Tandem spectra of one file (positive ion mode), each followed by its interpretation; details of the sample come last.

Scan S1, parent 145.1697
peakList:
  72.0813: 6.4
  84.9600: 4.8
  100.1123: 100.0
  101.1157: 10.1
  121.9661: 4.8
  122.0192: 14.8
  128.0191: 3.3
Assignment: Likely formula C8H20N2 ([M+H]+, ion C8H21N2+). Class: Organonitrogen compounds. (p = 0.91). Elutes at 0.1 min.
Possible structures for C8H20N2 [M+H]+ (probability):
- N,N'-diethylbutane-1,4-diamine, CCNCCCCNCC 0.27
- not listed 0.73
Peak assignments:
- 72.0813 = C4H10N+ loss of C4H11N
- 100.1123 = C6H14N+ loss of C2H7N

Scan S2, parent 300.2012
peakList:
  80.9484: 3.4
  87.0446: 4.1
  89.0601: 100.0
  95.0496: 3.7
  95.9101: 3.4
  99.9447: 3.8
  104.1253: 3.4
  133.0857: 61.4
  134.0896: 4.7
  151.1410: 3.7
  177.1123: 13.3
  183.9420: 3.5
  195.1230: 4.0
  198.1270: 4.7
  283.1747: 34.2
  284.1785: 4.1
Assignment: C12H26O7, seen as [M+NH4]+; assigned to Hexaethylene glycol, OCCOCCOCCOCCOCCOCCO. Class: Organooxygen compounds. (p = 0.93). Elutes at 2.0 min.
Possible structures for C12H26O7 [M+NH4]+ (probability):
- Hexaethylene glycol, OCCOCCOCCOCCOCCOCCO 0.93
- not listed 0.07
Peak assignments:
- 87.0446 = C4H7O2+
- 89.0601 = C4H9O2+
- 133.0857 = C6H13O3+ loss of C6H17NO4
- 195.1230 = C8H19O5+ loss of C4H11NO2
- 283.1747 = C12H27O7+ loss of NH3

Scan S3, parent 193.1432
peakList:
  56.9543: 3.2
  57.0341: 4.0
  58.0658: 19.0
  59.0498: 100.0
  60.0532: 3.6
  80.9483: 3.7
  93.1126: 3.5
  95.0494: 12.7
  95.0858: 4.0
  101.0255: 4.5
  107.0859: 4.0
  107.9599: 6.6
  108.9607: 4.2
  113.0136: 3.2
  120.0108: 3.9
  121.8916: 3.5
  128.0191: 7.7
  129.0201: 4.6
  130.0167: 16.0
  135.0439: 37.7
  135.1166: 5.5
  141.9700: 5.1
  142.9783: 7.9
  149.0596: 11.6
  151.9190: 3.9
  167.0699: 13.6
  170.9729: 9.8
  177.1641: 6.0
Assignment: The ion is C9H21O4+. This ion alone may not settle the call. (p = 0.91). Elutes at 2.2 min.
Peak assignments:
- 57.0341 = C3H5O+ loss of C6H16O3
- 59.0498 = C3H7O+ loss of C6H14O3
- 95.0494 = C6H7O+ loss of C3H14O3
- 95.0858 = C7H11+ loss of C2H10O4

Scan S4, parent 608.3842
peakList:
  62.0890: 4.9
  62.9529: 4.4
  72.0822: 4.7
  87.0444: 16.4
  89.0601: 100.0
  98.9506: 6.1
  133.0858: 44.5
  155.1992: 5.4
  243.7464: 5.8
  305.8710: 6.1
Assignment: C26H54O14, seen as [M+NH4]+; assigned to HO-PEG13-OH, OCCOCCOCCOCCOCCOCCOCCOCCOCCOCCOCCOCCOCCO. Class: Organooxygen compounds. (p = 0.94). Elutes at 2.4 min.
Possible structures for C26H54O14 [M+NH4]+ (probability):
- HO-PEG13-OH, OCCOCCOCCOCCOCCOCCOCCOCCOCCOCCOCCOCCOCCO 0.94
- not listed 0.06
Peak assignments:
- 87.0444 = C4H7O2+
- 89.0601 = C4H9O2+
- 133.0858 = C6H13O3+

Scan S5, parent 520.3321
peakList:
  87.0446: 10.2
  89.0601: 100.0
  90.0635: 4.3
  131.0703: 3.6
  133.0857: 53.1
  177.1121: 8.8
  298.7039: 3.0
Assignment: Level 2: undecaethylene glycol | C22H46O12 | [M+NH4]+ | C(COCCOCCOCCOCCOCCOCCOCCOCCOCCO)OCCO. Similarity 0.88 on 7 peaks. Elutes at 2.5 min.
Peak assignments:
- 87.0446 = C4H7O2+
- 89.0601 = C4H9O2+
- 131.0703 = C6H11O3+
- 133.0857 = C6H13O3+
- 177.1121 = C8H17O4+

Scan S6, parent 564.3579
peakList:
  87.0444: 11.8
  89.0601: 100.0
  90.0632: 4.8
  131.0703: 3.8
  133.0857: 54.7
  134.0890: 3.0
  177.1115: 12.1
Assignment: Tentative: dodecaethylene glycol (C24H50O13, [M+NH4]+), OCCOCCOCCOCCOCCOCCOCCOCCOCCOCCOCCOCCO, or a close isomer. Elutes at 2.6 min.
Peak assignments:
- 87.0444 = C4H7O2+
- 89.0601 = C4H9O2+
- 131.0703 = C6H11O3+
- 133.0857 = C6H13O3+
- 177.1115 = C8H17O4+

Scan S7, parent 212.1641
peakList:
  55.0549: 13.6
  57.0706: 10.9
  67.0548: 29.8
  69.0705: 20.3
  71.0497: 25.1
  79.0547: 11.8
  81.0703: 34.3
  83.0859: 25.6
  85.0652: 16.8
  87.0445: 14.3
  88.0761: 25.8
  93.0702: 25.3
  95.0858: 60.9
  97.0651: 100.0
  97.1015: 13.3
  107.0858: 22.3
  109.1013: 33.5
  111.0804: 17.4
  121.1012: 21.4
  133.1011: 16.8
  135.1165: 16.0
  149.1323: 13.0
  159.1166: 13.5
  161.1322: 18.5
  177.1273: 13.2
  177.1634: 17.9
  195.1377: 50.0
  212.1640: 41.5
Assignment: The ion is C12H22NO2+. (p = 0.99). Elutes at 2.7 min.
Peak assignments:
- 55.0549 = C4H7+ loss of C8H15NO2
- 57.0706 = C4H9+ loss of C8H13NO2
- 67.0548 = C5H7+ loss of C7H15NO2
- 69.0705 = C5H9+ loss of C7H13NO2
- 71.0497 = C4H7O+ loss of C8H15NO
- 79.0547 = C6H7+ loss of C6H15NO2
- 81.0703 = C6H9+ loss of C6H13NO2
- 83.0859 = C6H11+ loss of C6H11NO2
- 85.0652 = C5H9O+ loss of C7H13NO
- 87.0445 = C4H7O2+ loss of C8H15N
- 88.0761 = C4H10NO+ loss of C8H12O
- 93.0702 = C7H9+ loss of C5H13NO2
- 95.0858 = C7H11+ loss of C5H11NO2
- 97.0651 = C6H9O+ loss of C6H13NO
- 97.1015 = C7H13+ loss of C5H9NO2
- 107.0858 = C8H11+ loss of C4H11NO2
- 109.1013 = C8H13+ loss of C4H9NO2
- 111.0804 = C7H11O+ loss of C5H11NO
- 133.1011 = C10H13+ loss of C2H9NO2
- 149.1323 = C11H17+ loss of CH5NO2
- 159.1166 = C12H15+ loss of 2 H2O + NH3
- 177.1273 = C12H17O+ loss of H2O + NH3
- 195.1377 = C12H19O2+ loss of NH3
- 212.1640 = precursor

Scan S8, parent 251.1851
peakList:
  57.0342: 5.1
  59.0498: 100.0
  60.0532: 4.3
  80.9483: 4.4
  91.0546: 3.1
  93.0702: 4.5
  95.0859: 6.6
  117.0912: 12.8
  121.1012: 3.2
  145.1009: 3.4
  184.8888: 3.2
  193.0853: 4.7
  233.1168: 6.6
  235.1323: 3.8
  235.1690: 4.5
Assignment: Likely formula C12H26O5 ([M+H]+, ion C12H27O5+). Class: Organooxygen compounds. (p = 0.94). Elutes at 2.7 min.
Possible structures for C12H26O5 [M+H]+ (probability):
- Tetrapropylene glycol, CC(O)COC(C)COC(C)COC(C)CO 0.48
- CC(O)COCC(C)OC(C)COCC(C)O 0.05
- 1-[2-[2-(2-hydroxypropoxy)propoxy]propoxy]propan-2-ol, CC(O)COCC(C)OCC(C)OCC(C)O 0.04
- CC(O)COC(C)COCC(C)OCC(C)O 0.04
- not listed 0.39
Peak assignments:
- 57.0342 = C3H5O+ loss of C9H22O4
- 59.0498 = C3H7O+ loss of C9H20O4
- 93.0702 = C7H9+ loss of C5H18O5
- 95.0859 = C7H11+ loss of C5H16O5
- 117.0912 = C6H13O2+ loss of C6H14O3

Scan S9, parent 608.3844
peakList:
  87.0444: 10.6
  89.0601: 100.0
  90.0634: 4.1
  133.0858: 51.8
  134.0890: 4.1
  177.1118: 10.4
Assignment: [M+NH4]+ of C26H54O14. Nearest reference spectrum HO-PEG13-OH, OCCOCCOCCOCCOCCOCCOCCOCCOCCOCCOCCOCCOCCO; the fit is partial, so an isomer is as likely. Elutes at 2.8 min.
Peak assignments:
- 87.0444 = C4H7O2+
- 89.0601 = C4H9O2+
- 133.0858 = C6H13O3+
- 177.1118 = C8H17O4+

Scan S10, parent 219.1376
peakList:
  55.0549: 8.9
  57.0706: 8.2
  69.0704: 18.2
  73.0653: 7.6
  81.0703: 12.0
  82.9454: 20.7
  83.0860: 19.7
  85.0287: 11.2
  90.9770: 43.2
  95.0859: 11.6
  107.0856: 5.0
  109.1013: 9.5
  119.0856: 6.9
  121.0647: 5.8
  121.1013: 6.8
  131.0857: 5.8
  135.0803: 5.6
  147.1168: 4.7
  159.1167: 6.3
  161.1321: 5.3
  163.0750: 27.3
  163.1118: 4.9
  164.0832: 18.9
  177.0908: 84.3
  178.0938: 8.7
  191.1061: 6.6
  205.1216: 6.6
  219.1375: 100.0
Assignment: The ion is C14H19O2+. (p = 0.97). Elutes at 2.9 min.
Peak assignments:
- 55.0549 = C4H7+ loss of C10H12O2
- 57.0706 = C4H9+ loss of C10H10O2
- 69.0704 = C5H9+ loss of C9H10O2
- 73.0653 = C4H9O+ loss of C10H10O
- 81.0703 = C6H9+ loss of C8H10O2
- 83.0860 = C6H11+ loss of C8H8O2
- 85.0287 = C4H5O2+ loss of C10H14
- 95.0859 = C7H11+ loss of C7H8O2
- 107.0856 = C8H11+ loss of C6H8O2
- 109.1013 = C8H13+ loss of C6H6O2
- 119.0856 = C9H11+ loss of C5H8O2
- 121.0647 = C8H9O+ loss of C6H10O
- 131.0857 = C10H11+ loss of C4H8O2
- 135.0803 = C9H11O+ loss of C5H8O
- 147.1168 = C11H15+ loss of C3H4O2
- 159.1167 = C12H15+ loss of C2H4O2
- 161.1321 = C12H17+ loss of C2H2O2
- 163.0750 = C10H11O2+ loss of C4H8
- 163.1118 = C11H15O+ loss of C3H4O
- 164.0832 = C10H12O2+•
- 177.0908 = C11H13O2+ loss of C3H6
- 191.1061 = C12H15O2+ loss of C2H4
- 205.1216 = C13H17O2+ loss of CH2
- 219.1375 = precursor

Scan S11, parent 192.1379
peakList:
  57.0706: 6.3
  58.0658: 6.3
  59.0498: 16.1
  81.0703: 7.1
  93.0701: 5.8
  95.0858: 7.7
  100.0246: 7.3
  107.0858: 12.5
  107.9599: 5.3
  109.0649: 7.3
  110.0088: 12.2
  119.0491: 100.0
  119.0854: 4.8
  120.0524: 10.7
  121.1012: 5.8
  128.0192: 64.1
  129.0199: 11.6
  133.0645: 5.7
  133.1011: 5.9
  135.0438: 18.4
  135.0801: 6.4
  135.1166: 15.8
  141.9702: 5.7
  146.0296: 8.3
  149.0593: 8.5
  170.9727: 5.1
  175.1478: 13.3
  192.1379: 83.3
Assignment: The ion is C12H18NO+. (p = 1.00). Elutes at 3.0 min.
Peak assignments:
- 57.0706 = C4H9+ loss of C8H9NO
- 58.0658 = C3H8N+ loss of C9H10O
- 59.0498 = C3H7O+ loss of C9H11N
- 81.0703 = C6H9+ loss of C6H9NO
- 93.0701 = C7H9+ loss of C5H9NO
- 95.0858 = C7H11+ loss of C5H7NO
- 107.0858 = C8H11+ loss of C4H7NO
- 109.0649 = C7H9O+ loss of C5H9N
- 119.0491 = C8H7O+ loss of C4H11N
- 119.0854 = C9H11+ loss of C3H7NO
- 133.0645 = C9H9O+ loss of C3H9N
- 133.1011 = C10H13+ loss of C2H5NO
- 135.0801 = C9H11O+ loss of C3H7N
- 192.1379 = precursor

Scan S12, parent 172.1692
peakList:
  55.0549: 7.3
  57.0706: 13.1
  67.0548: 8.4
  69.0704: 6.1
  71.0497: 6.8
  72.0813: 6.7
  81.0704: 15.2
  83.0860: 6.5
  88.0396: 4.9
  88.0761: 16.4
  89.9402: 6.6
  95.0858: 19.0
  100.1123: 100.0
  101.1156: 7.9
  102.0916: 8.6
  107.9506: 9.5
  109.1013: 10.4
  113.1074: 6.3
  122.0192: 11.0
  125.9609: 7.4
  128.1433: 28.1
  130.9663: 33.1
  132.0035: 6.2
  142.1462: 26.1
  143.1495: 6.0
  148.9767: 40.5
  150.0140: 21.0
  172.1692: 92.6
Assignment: Likely formula C10H21NO ([M+H]+, ion C10H22NO+). (p = 0.93). Elutes at 3.1 min.
Possible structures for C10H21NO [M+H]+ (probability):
- N,N-Dimethyloctanamide, CCCCCCCC(=O)N(C)C 0.08
- N-pentylpentanamide, CCCCCNC(=O)CCCC 0.05
- Decanamide, CCCCCCCCCC(N)=O 0.05
- not listed 0.82
Peak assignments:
- 55.0549 = C4H7+ loss of C6H15NO
- 57.0706 = C4H9+ loss of C6H13NO
- 67.0548 = C5H7+ loss of C5H15NO
- 69.0704 = C5H9+ loss of C5H13NO
- 71.0497 = C4H7O+ loss of C6H15N
- 72.0813 = C4H10N+ loss of C6H12O
- 81.0704 = C6H9+ loss of C4H13NO
- 83.0860 = C6H11+ loss of C4H11NO
- 88.0761 = C4H10NO+ loss of C6H12
- 95.0858 = C7H11+ loss of C3H11NO
- 100.1123 = C6H14N+ loss of C4H8O
- 102.0916 = C5H12NO+ loss of C5H10
- 109.1013 = C8H13+ loss of C2H9NO
- 128.1433 = C8H18N+ loss of C2H4O
- 172.1692 = precursor

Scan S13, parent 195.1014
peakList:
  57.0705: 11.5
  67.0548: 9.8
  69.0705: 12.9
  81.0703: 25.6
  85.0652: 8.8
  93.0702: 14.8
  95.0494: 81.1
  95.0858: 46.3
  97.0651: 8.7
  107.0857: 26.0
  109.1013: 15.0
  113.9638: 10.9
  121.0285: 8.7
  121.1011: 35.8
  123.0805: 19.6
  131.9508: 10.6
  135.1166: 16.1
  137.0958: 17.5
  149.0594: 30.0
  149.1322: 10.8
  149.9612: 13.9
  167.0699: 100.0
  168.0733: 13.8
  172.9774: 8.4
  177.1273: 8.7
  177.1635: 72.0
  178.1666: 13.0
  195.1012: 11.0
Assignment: Likely formula C11H14O3 ([M+H]+, ion C11H15O3+). (p = 0.98). Elutes at 3.2 min.
Peak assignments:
- 57.0705 = C4H9+ loss of C7H6O3
- 67.0548 = C5H7+ loss of C6H8O3
- 69.0705 = C5H9+ loss of C6H6O3
- 81.0703 = C6H9+ loss of C5H6O3
- 85.0652 = C5H9O+ loss of C6H6O2
- 93.0702 = C7H9+ loss of C4H6O3
- 95.0494 = C6H7O+ loss of C5H8O2
- 95.0858 = C7H11+ loss of C4H4O3
- 97.0651 = C6H9O+ loss of C5H6O2
- 107.0857 = C8H11+ loss of C3H4O3
- 109.1013 = C8H13+ loss of C3H2O3
- 121.0285 = C7H5O2+ loss of C4H10O
- 123.0805 = C8H11O+ loss of C3H4O2
- 137.0958 = C9H13O+ loss of C2H2O2
- 149.0594 = C9H9O2+ loss of C2H6O
- 167.0699 = C9H11O3+ loss of C2H4
- 195.1012 = precursor

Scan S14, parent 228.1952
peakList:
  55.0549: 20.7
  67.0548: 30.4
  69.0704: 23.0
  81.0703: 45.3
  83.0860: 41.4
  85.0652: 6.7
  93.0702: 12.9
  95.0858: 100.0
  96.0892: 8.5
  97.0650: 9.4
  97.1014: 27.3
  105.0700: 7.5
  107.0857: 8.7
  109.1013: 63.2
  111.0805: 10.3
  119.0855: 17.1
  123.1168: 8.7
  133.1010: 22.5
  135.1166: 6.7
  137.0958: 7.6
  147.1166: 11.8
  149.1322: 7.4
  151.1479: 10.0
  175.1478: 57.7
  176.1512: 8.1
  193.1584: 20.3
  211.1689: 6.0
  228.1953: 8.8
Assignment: The ion is C13H26NO2+. Class: Fatty Acyls. (p = 1.00). Elutes at 3.3 min.
Peak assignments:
- 55.0549 = C4H7+ loss of C9H19NO2
- 67.0548 = C5H7+ loss of C8H19NO2
- 69.0704 = C5H9+ loss of C8H17NO2
- 81.0703 = C6H9+ loss of C7H17NO2
- 83.0860 = C6H11+ loss of C7H15NO2
- 85.0652 = C5H9O+ loss of C8H17NO
- 93.0702 = C7H9+ loss of C6H17NO2
- 95.0858 = C7H11+ loss of C6H15NO2
- 97.0650 = C6H9O+ loss of C7H17NO
- 97.1014 = C7H13+ loss of C6H13NO2
- 105.0700 = C8H9+ loss of C5H17NO2
- 107.0857 = C8H11+ loss of C5H15NO2
- 109.1013 = C8H13+ loss of C5H13NO2
- 111.0805 = C7H11O+ loss of C6H15NO
- 119.0855 = C9H11+ loss of C4H15NO2
- 133.1010 = C10H13+ loss of C3H13NO2
- 147.1166 = C11H15+ loss of C2H11NO2
- 149.1322 = C11H17+ loss of C2H9NO2
- 151.1479 = C11H19+ loss of C2H7NO2
- 175.1478 = C13H19+ loss of 2 H2O + NH3
- 193.1584 = C13H21O+ loss of H2O + NH3
- 211.1689 = C13H23O2+ loss of NH3
- 228.1953 = precursor

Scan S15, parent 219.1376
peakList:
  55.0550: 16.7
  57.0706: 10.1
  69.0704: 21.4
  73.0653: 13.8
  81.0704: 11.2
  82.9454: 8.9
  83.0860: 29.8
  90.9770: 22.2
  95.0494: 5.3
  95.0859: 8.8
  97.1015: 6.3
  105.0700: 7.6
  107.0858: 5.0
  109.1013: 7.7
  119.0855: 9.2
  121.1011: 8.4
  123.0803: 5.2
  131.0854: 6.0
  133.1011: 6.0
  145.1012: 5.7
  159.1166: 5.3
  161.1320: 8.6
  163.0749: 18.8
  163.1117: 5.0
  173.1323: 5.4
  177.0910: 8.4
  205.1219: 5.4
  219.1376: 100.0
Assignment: The ion is C14H19O2+. (p = 0.99). Elutes at 3.3 min.
Peak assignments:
- 55.0550 = C4H7+ loss of C10H12O2
- 57.0706 = C4H9+ loss of C10H10O2
- 69.0704 = C5H9+ loss of C9H10O2
- 73.0653 = C4H9O+ loss of C10H10O
- 81.0704 = C6H9+ loss of C8H10O2
- 83.0860 = C6H11+ loss of C8H8O2
- 95.0494 = C6H7O+ loss of C8H12O
- 95.0859 = C7H11+ loss of C7H8O2
- 97.1015 = C7H13+ loss of C7H6O2
- 105.0700 = C8H9+ loss of C6H10O2
- 107.0858 = C8H11+ loss of C6H8O2
- 109.1013 = C8H13+ loss of C6H6O2
- 119.0855 = C9H11+ loss of C5H8O2
- 123.0803 = C8H11O+ loss of C6H8O
- 131.0854 = C10H11+ loss of C4H8O2
- 133.1011 = C10H13+ loss of C4H6O2
- 145.1012 = C11H13+ loss of C3H6O2
- 159.1166 = C12H15+ loss of C2H4O2
- 161.1320 = C12H17+ loss of C2H2O2
- 163.0749 = C10H11O2+ loss of C4H8
- 163.1117 = C11H15O+ loss of C3H4O
- 173.1323 = C13H17+ loss of CH2O2
- 177.0910 = C11H13O2+ loss of C3H6
- 205.1219 = C13H17O2+ loss of CH2
- 219.1376 = precursor

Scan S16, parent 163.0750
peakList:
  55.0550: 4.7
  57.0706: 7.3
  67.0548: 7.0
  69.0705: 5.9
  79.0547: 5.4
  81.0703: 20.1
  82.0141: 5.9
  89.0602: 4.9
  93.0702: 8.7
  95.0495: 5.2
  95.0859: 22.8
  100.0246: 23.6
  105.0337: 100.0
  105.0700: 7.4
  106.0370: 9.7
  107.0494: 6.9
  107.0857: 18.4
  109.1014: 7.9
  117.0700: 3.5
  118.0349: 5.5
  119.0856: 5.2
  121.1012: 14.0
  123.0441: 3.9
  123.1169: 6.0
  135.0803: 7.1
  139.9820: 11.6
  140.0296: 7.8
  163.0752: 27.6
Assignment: Likely formula C10H10O2 ([M+H]+, ion C10H11O2+). (p = 1.00). Elutes at 3.3 min.
Possible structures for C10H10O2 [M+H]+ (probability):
- Allyl benzoate, C=CCOC(=O)c1ccccc1 0.29
- 2-methoxycinnamaldehyde, COc1ccccc1C=CC=O 0.06
- bicyclo[2.2.2]octa-2,5-diene-2,3-dicarbaldehyde, O=CC1=C(C=O)C2C=CC1CC2 0.04
- not listed 0.61
Peak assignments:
- 55.0550 = C4H7+ loss of C6H4O2
- 67.0548 = C5H7+ loss of C5H4O2
- 79.0547 = C6H7+ loss of C4H4O2
- 81.0703 = C6H9+ loss of C4H2O2
- 93.0702 = C7H9+ loss of C3H2O2
- 95.0495 = C6H7O+ loss of C4H4O
- 105.0337 = C7H5O+ loss of C3H6O
- 105.0700 = C8H9+ loss of C2H2O2
- 107.0494 = C7H7O+ loss of C3H4O
- 107.0857 = C8H11+ loss of C2O2
- 119.0856 = C9H11+ loss of CO2
- 135.0803 = C9H11O+ loss of CO
- 163.0752 = precursor

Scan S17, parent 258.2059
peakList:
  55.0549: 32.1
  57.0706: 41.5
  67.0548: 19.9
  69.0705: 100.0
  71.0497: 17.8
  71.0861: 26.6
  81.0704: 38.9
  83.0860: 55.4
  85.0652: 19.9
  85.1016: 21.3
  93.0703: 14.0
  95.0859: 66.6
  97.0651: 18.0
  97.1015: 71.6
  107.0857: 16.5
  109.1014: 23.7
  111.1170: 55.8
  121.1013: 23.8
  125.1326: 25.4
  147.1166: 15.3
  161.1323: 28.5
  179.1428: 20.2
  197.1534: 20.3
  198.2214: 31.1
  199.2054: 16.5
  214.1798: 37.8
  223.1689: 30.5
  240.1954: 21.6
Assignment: The ion is C14H28NO3+. (p = 1.00). Elutes at 3.4 min.
Peak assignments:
- 55.0549 = C4H7+
- 57.0706 = C4H9+
- 67.0548 = C5H7+ loss of C9H21NO3
- 69.0705 = C5H9+ loss of C9H19NO3
- 71.0497 = C4H7O+ loss of C10H21NO2
- 71.0861 = C5H11+ loss of C9H17NO3
- 81.0704 = C6H9+ loss of C8H19NO3
- 83.0860 = C6H11+ loss of C8H17NO3
- 85.0652 = C5H9O+ loss of C9H19NO2
- 85.1016 = C6H13+ loss of C8H15NO3
- 93.0703 = C7H9+ loss of C7H19NO3
- 95.0859 = C7H11+ loss of C7H17NO3
- 97.0651 = C6H9O+ loss of C8H19NO2
- 97.1015 = C7H13+ loss of C7H15NO3
- 107.0857 = C8H11+ loss of C6H17NO3
- 109.1014 = C8H13+ loss of C6H15NO3
- 111.1170 = C8H15+ loss of C6H13NO3
- 125.1326 = C9H17+ loss of C5H11NO3
- 147.1166 = C11H15+ loss of C3H13NO3
- 161.1323 = C12H17+ loss of C2H11NO3
- 179.1428 = C12H19O+ loss of C2H9NO2
- 197.1534 = C12H21O2+ loss of C2H7NO
- 199.2054 = C13H27O+ loss of CHNO2
- 214.1798 = C12H24NO2+ loss of C2H4O
- 223.1689 = C14H23O2+ loss of H2O + NH3
- 240.1954 = C14H26NO2+ loss of H2O

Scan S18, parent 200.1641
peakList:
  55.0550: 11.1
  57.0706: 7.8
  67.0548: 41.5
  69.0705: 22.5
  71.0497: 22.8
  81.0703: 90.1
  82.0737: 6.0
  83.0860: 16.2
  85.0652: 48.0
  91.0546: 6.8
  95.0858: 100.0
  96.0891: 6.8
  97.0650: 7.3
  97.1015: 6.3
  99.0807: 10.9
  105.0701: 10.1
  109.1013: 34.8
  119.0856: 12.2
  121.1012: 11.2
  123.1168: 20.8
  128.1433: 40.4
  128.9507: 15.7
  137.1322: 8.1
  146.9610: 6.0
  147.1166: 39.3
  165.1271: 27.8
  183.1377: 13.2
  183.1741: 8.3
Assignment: The ion is C11H22NO2+. (p = 0.96). Elutes at 3.4 min.
Peak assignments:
- 55.0550 = C4H7+ loss of C7H15NO2
- 57.0706 = C4H9+ loss of C7H13NO2
- 67.0548 = C5H7+ loss of C6H15NO2
- 69.0705 = C5H9+ loss of C6H13NO2
- 71.0497 = C4H7O+ loss of C7H15NO
- 81.0703 = C6H9+ loss of C5H13NO2
- 83.0860 = C6H11+ loss of C5H11NO2
- 85.0652 = C5H9O+ loss of C6H13NO
- 91.0546 = C7H7+ loss of C4H15NO2
- 95.0858 = C7H11+ loss of C4H11NO2
- 97.0650 = C6H9O+ loss of C5H13NO
- 97.1015 = C7H13+ loss of C4H9NO2
- 99.0807 = C6H11O+ loss of C5H11NO
- 105.0701 = C8H9+ loss of C3H13NO2
- 109.1013 = C8H13+ loss of C3H9NO2
- 119.0856 = C9H11+ loss of C2H11NO2
- 137.1322 = C10H17+ loss of CH5NO2
- 147.1166 = C11H15+ loss of 2 H2O + NH3
- 165.1271 = C11H17O+ loss of H2O + NH3
- 183.1377 = C11H19O2+ loss of NH3

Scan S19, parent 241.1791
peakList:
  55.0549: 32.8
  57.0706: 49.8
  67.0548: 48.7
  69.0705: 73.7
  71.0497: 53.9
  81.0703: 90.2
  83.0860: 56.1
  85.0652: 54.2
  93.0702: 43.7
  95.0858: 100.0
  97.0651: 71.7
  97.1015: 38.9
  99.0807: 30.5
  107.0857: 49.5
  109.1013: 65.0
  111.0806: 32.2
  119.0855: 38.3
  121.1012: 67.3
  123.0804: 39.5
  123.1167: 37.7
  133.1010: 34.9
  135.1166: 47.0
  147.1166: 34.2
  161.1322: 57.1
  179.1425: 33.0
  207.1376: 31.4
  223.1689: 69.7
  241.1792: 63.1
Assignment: The ion is C14H25O3+. (p = 1.00). Elutes at 3.4 min.
Possible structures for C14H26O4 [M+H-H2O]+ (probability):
- Tetradecanedioic acid, O=C(O)CCCCCCCCCCCCC(=O)O 0.17
- not listed 0.83
Peak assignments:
- 55.0549 = C4H7+ loss of C10H18O3
- 57.0706 = C4H9+ loss of C10H16O3
- 67.0548 = C5H7+ loss of C9H18O3
- 69.0705 = C5H9+ loss of C9H16O3
- 71.0497 = C4H7O+ loss of C10H18O2
- 81.0703 = C6H9+ loss of C8H16O3
- 83.0860 = C6H11+ loss of C8H14O3
- 85.0652 = C5H9O+ loss of C9H16O2
- 93.0702 = C7H9+ loss of C7H16O3
- 95.0858 = C7H11+ loss of C7H14O3
- 97.0651 = C6H9O+ loss of C8H16O2
- 97.1015 = C7H13+ loss of C7H12O3
- 99.0807 = C6H11O+ loss of C8H14O2
- 107.0857 = C8H11+ loss of C6H14O3
- 109.1013 = C8H13+ loss of C6H12O3
- 111.0806 = C7H11O+ loss of C7H14O2
- 119.0855 = C9H11+ loss of C5H14O3
- 123.0804 = C8H11O+ loss of C6H14O2
- 147.1166 = C11H15+ loss of C3H10O3
- 161.1322 = C12H17+ loss of C2H8O3
- 179.1425 = C12H19O+ loss of C2H6O2
- 207.1376 = C13H19O2+ loss of CH6O
- 223.1689 = C14H23O2+ loss of H2O
- 241.1792 = precursor

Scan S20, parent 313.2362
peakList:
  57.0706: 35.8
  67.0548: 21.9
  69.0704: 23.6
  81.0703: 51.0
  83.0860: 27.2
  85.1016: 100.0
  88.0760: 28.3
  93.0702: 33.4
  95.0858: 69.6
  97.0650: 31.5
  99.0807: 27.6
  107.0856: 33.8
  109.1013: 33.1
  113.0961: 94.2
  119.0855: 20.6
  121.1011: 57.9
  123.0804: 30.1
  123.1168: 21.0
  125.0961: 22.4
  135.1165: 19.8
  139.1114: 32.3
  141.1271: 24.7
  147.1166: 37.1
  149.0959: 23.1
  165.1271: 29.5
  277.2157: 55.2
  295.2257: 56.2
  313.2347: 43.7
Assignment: The ion is C18H33O4+. (p = 0.99). Elutes at 3.5 min.
Peak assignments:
- 57.0706 = C4H9+
- 67.0548 = C5H7+
- 69.0704 = C5H9+
- 81.0703 = C6H9+
- 83.0860 = C6H11+
- 85.1016 = C6H13+
- 93.0702 = C7H9+
- 95.0858 = C7H11+
- 97.0650 = C6H9O+
- 99.0807 = C6H11O+
- 107.0856 = C8H11+
- 109.1013 = C8H13+
- 113.0961 = C7H13O+
- 119.0855 = C9H11+ loss of C9H22O4
- 123.0804 = C8H11O+ loss of C10H22O3
- 125.0961 = C8H13O+ loss of C10H20O3
- 139.1114 = C9H15O+ loss of C9H18O3
- 141.1271 = C9H17O+ loss of C9H16O3
- 147.1166 = C11H15+ loss of C7H18O4
- 149.0959 = C10H13O+ loss of C8H20O3
- 165.1271 = C11H17O+ loss of C7H16O3
- 277.2157 = C18H29O2+ loss of 2 H2O
- 313.2347 = precursor

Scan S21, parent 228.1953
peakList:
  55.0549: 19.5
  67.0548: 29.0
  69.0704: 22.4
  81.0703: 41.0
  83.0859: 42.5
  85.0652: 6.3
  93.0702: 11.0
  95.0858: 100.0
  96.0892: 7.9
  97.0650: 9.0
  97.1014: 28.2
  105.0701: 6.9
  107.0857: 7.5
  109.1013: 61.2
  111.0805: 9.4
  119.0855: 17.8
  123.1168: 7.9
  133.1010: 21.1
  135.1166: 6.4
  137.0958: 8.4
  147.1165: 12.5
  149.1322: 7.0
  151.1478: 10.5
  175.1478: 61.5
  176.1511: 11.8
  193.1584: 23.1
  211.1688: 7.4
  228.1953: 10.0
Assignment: The ion is C13H26NO2+. Class: Fatty Acyls. (p = 1.00). Elutes at 3.7 min.
Peak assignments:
- 55.0549 = C4H7+ loss of C9H19NO2
- 67.0548 = C5H7+ loss of C8H19NO2
- 69.0704 = C5H9+ loss of C8H17NO2
- 81.0703 = C6H9+ loss of C7H17NO2
- 83.0859 = C6H11+ loss of C7H15NO2
- 85.0652 = C5H9O+ loss of C8H17NO
- 93.0702 = C7H9+ loss of C6H17NO2
- 95.0858 = C7H11+ loss of C6H15NO2
- 97.0650 = C6H9O+ loss of C7H17NO
- 97.1014 = C7H13+ loss of C6H13NO2
- 105.0701 = C8H9+ loss of C5H17NO2
- 107.0857 = C8H11+ loss of C5H15NO2
- 109.1013 = C8H13+ loss of C5H13NO2
- 111.0805 = C7H11O+ loss of C6H15NO
- 119.0855 = C9H11+ loss of C4H15NO2
- 133.1010 = C10H13+ loss of C3H13NO2
- 147.1165 = C11H15+ loss of C2H11NO2
- 149.1322 = C11H17+ loss of C2H9NO2
- 151.1478 = C11H19+ loss of C2H7NO2
- 175.1478 = C13H19+ loss of 2 H2O + NH3
- 193.1584 = C13H21O+ loss of H2O + NH3
- 211.1688 = C13H23O2+ loss of NH3
- 228.1953 = precursor

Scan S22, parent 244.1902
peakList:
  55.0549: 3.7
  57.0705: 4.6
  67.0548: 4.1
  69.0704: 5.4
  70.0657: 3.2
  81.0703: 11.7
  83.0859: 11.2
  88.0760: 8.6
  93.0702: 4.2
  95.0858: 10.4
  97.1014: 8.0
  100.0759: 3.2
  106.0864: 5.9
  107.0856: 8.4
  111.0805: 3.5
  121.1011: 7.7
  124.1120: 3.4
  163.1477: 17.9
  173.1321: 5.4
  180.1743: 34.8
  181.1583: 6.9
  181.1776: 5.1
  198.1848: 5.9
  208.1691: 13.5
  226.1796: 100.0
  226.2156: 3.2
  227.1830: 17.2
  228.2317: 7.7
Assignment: Likely formula C13H25NO3 ([M+H]+, ion C13H26NO3+). Class: Fatty Acyls. (p = 0.97). Elutes at 3.7 min.
Possible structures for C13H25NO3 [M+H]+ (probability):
- 13-amino-13-oxotridecanoic acid, NC(=O)CCCCCCCCCCCC(=O)O (in silico) 0.21
- not listed 0.79
Peak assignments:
- 57.0705 = C4H9+ loss of C9H17NO3
- 67.0548 = C5H7+ loss of C8H19NO3
- 69.0704 = C5H9+ loss of C8H17NO3
- 81.0703 = C6H9+ loss of C7H17NO3
- 83.0859 = C6H11+ loss of C7H15NO3
- 88.0760 = C4H10NO+ loss of C9H16O2
- 93.0702 = C7H9+ loss of C6H17NO3
- 95.0858 = C7H11+ loss of C6H15NO3
- 97.1014 = C7H13+ loss of C6H13NO3
- 106.0864 = C4H12NO2+ loss of C9H14O
- 107.0856 = C8H11+ loss of C5H15NO3
- 163.1477 = C12H19+ loss of CH7NO3
- 173.1321 = C13H17+ loss of H9NO3
- 180.1743 = C12H22N+ loss of CH2O2 + H2O
- 181.1583 = C12H21O+ loss of CH5NO2
- 198.1848 = C12H24NO+ loss of CH2O2
- 208.1691 = C13H22NO+ loss of 2 H2O
- 226.1796 = C13H24NO2+ loss of H2O

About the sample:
Instrument: Q Exactive
Sample: run type: blank
Dataset: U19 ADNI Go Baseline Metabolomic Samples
